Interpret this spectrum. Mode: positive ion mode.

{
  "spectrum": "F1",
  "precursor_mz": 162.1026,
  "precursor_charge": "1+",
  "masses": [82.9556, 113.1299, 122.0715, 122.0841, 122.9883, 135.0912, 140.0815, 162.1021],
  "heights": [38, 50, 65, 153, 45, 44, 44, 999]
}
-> The ion is C9H12N3+. (p = 0.99). tR 11.7 min.
Peak assignments: 122.0715 C6H8N3+ (loss of C3H4); 122.0841 C7H10N2+•; 135.0912 C8H11N2+ (loss of HCN); 162.1021 C9H12N3+ (precursor)

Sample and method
Mass spectrometer: Q Exactive
Sample: strain: Sprague Dawley; run type: medium control; method: C18 reverse phase, positive mode, Q Exactive; extract: methanol-water methanol-water (1:1)
Study: ONR Primary - Stool and Plasma
Keywords: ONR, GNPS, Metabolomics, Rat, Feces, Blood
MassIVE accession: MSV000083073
